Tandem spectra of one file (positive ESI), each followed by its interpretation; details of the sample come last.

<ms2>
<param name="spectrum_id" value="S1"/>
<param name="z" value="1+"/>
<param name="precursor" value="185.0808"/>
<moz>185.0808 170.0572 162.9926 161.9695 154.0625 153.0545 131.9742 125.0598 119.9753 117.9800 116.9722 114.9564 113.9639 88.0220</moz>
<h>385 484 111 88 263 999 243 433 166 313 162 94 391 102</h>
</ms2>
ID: C9H13O4+; most likely C9H12O4 as [M+H]+. No structure assigned. Confidence 0.99. RT 0.1 min.
Structure candidates for C9H12O4 [M+H]+, most likely first: 3,4,5-Trimethoxyphenol, COc1cc(O)cc(OC)c1OC (0.11) | 2,4,5-trimethoxyphenol, COc1cc(OC)c(OC)cc1O (0.06) | ubiquinol-0, COc1c(O)cc(C)c(O)c1OC (0.04) | other (0.79)

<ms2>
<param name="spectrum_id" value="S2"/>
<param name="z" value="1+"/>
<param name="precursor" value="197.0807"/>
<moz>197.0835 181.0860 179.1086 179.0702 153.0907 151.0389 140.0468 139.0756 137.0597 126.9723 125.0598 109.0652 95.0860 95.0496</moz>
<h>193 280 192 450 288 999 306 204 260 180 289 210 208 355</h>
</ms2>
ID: C10H13O4+; most likely C10H12O4 as [M+H]+. No structure assigned. Confidence 0.93. RT 0.1 min.

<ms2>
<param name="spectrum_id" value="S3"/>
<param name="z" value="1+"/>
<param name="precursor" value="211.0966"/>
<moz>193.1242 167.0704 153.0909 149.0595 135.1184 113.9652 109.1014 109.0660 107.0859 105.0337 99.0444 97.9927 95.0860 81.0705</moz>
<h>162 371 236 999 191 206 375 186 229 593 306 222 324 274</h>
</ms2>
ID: The ion is C11H15O4+. Confidence 0.98. RT 0.1 min.

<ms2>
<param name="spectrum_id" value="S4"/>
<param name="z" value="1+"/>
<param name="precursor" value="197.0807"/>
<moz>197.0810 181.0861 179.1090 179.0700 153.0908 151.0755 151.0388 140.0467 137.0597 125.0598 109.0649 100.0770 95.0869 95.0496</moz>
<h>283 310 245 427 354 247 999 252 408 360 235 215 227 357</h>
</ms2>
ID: The ion is C10H13O4+. Confidence 1.00. RT 0.3 min.
Structure candidates for C10H12O4 [M+H]+, most likely first: Cantharidin, CC12C(=O)OC(=O)C1(C)C1CCC2O1 (0.26) | Simple Pyrone 3, COc1cc(=O)oc(C2(C)CO2)c1C (0.07) | other (0.67)

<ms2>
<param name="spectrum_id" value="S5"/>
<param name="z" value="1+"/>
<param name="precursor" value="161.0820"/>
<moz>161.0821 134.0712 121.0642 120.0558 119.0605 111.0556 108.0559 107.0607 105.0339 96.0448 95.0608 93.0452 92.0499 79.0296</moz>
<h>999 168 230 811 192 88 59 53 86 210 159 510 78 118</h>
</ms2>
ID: The ion is C8H9N4+. Confidence 0.97. RT 0.3 min.

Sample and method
Source given for the study: drinking fountain
Acquired on: Q Exactive
Preparation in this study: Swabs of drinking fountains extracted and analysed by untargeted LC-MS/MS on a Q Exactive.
Setting: public drinking fountain
Material: drinking fountain swab
Dataset: Wide MS Course Human Habitat Group 5
